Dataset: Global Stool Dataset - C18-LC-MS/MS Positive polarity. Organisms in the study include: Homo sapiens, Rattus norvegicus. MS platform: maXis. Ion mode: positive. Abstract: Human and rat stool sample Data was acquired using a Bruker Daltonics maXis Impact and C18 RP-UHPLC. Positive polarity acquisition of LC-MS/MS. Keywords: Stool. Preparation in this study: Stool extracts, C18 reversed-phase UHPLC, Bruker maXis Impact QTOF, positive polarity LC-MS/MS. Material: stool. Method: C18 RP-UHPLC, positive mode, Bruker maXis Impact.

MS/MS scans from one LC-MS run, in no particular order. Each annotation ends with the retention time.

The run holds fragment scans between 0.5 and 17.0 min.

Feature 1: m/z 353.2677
- S (> 33 %): 262.2257; 261.2215 [C18H29O+ (loss of C3H8O3)]; 243.2082 [C18H27+]; 173.1320 [C13H17+]; 161.1343; 149.1324 [C11H17+]; 147.1176; 135.1171 [C10H15+]; 133.1010 [C10H13+]; 131.0833; 121.0993; 119.0857 [C9H11+]; 109.1014 [C8H13+]; 107.0843 [C8H11+]; 95.0844 [C7H11+]
- M (8–33 %): 187.1478 [C14H19+]; 159.1162 [C12H15+]; 145.0996 [C11H13+]; 123.1168 [C9H15+]; 105.0712; 93.0697 [C7H9+]; 91.0515
Feature 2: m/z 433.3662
- S (> 33 %): 151.0755 [C9H11O2+]
- M (8–33 %): 191.1048 [C12H15O2+]; 152.0795
- W (≤ 8 %): 205.1209 [C13H17O2+]; 177.0904 [C11H13O2+]; 123.0806 [C8H11O+]
Feature 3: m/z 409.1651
- S (> 33 %): 409.1651 [precursor]; 353.1023 [C20H17O6+ (loss of C4H8)]
- M (8–33 %): 354.1047; 323.0553 [C18H11O6+ (loss of C6H14)]
- W (≤ 8 %): 355.1121; 338.0775; 335.0910 [C20H15O5+ (loss of C4H10O)]; 325.1053 [C19H17O5+ (loss of C5H8O)]; 324.0579; 299.0545 [C16H11O6+]
Feature 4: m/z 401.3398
- S (> 33 %): 177.0900 [C11H13O2+]; 137.0592 [C8H9O2+]
- M (8–33 %): 191.1066 [C12H15O2+]; 163.0750 [C10H11O2+]; 138.0613
- W (≤ 8 %): 178.0942; 151.0751 [C9H11O2+]; 109.0658
Feature 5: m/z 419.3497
- S (> 33 %): 177.0911 [C11H13O2+]; 137.0598 [C8H9O2+]
- M (8–33 %): 191.1071 [C12H15O2+]; 178.0935; 163.0753 [C10H11O2+]; 138.0650
- W (≤ 8 %): 400.3263; 192.1090; 165.0919; 159.0770; 151.0762; 150.0677; 149.0974; 136.0474; 135.0824; 121.0634 [C8H9O+]; 109.0631 [C7H9O+]
Feature 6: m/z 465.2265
- S (> 33 %): 409.1664; 297.0393 [C16H9O6+]; 165.0912 [C10H13O2+]
- M (8–33 %): 410.1685; 353.0979 [C20H17O6+]; 166.0917; 137.0971
- W (≤ 8 %): 337.0856; 330.1367; 310.0453; 287.1947; 228.1456; 195.1343; 179.1035; 167.1348; 163.1449; 161.1005; 153.0464; 152.0791; 128.0157; 122.0813; 93.0699 [C7H9+]
Feature 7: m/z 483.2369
- S (> 33 %): 409.1637 [C24H25O6+ (loss of C4H10O)]; 353.1000 [C20H17O6+]; 297.0386 [C16H9O6+]
- M (8–33 %): 465.2268 [C28H33O6+ (loss of H2O)]; 410.1667; 354.1024; 298.0444
- W (≤ 8 %): 411.1690; 355.1055; 335.0883; 310.0469
Feature 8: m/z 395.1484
- S (> 33 %): 341.1031; 339.0860 [C19H15O6+ (loss of C4H8)]; 285.0388 [C15H9O6+]
- M (8–33 %): 395.1447 [precursor]; 340.0901; 321.0785; 286.0409
- W (≤ 8 %): 355.1122; 353.1048; 342.1060; 324.0639; 323.0545 [C18H11O6+ (loss of C5H12)]; 311.0904 [C18H15O5+ (loss of C5H8O)]; 299.0555 [C16H11O6+ (loss of C7H12)]; 257.0466; 155.0720; 136.8232
Feature 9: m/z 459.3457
- S (> 33 %): 165.0905 [C10H13O2+]
- M (8–33 %): 407.1428; 351.0868; 205.1207 [C13H17O2+]; 166.0917; 163.1101 [C11H15O+]; 149.0942 [C10H13O+]
- W (≤ 8 %): 413.3448; 355.1194; 299.2373 [C21H31O+]; 219.1482; 206.1298; 203.1337; 199.1410; 177.0850; 171.0976; 147.1124; 137.0972; 121.0612; 109.1014 [C8H13+]; 95.0863; 75.0482
Feature 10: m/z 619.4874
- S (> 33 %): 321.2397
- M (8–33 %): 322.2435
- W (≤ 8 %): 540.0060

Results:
1 (353.2677): Likely formula C21H36O4 ([M+H]+, ion C21H37O4+). Retention 10.2 min.
2 (433.3662): Likely formula C28H48O3 ([M+H]+, ion C28H49O3+). Retention 12.9 min.
Candidates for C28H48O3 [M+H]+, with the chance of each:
- 0.30 13'-Hydroxy-gamma-tocopherol, Cc1c(O)cc2c(c1C)OC(C)(CCCC(C)CCCC(C)CCCC(C)CO)CC2
- 0.04 Cc1cc(O)c(C)c2c1OC(C)(CCCC(C)CCCC(C)CCCC(C)CO)CC2 (in silico)
- 0.66 other
3 (409.1651): Ion formula C24H25O6+; adduct and structure open. Retention 11.8 min.
4 (401.3398): Ion formula C27H45O2+; adduct and structure open. Likely class: Prenol lipids. Confidence 0.99. Retention 12.3 min.
Candidates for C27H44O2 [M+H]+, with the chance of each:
- 0.30 CC(=CCCC1(C)CCc2cc(O)cc(C)c2O1)CCCC(C)CCCC(C)C
- 0.70 other
5 (419.3497): Likely formula C27H46O3 ([M+H]+, ion C27H47O3+). Confidence 0.95. Retention 12.5 min.
Candidates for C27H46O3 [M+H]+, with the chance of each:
- 0.49 Cc1cc(O)cc2c1OC(C)(CCCC(C)CCCC(C)CCCC(C)CO)CC2
- 0.51 other
6 (465.2265): Ion formula C28H33O6+; adduct and structure open. This ion alone may not settle the call. Confidence 0.93. Retention 10.5 min.
7 (483.2369): Likely formula C28H34O7 ([M+H]+, ion C28H35O7+). Likely class: Benzopyrans. Retention 10.5 min.
8 (395.1484): Likely formula C23H22O6 ([M+H]+, ion C23H23O6+). Likely class: Benzopyrans. Retention 10.8 min.
Candidates, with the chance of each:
- 0.36 C=CC(C)(C)c1c2c(c(O)c3c(=O)c4ccc(O)c(O)c4oc13)C=CC(C)(C)O2 as [M+H]+
- 0.06 C=C(C)C(O)Cc1c(O)cc2oc3cc(O)c(O)c(CC=C(C)C)c3c(=O)c2c1O as [M+H-H2O]+
- 0.58 other
9 (459.3457): Ion formula C29H47O4+; adduct and structure open. Likely class: Prenol lipids. Retention 12.7 min.
10 (619.4874): Ion formula C36H68NaO6+; adduct and structure open. Retention 10.7 min.
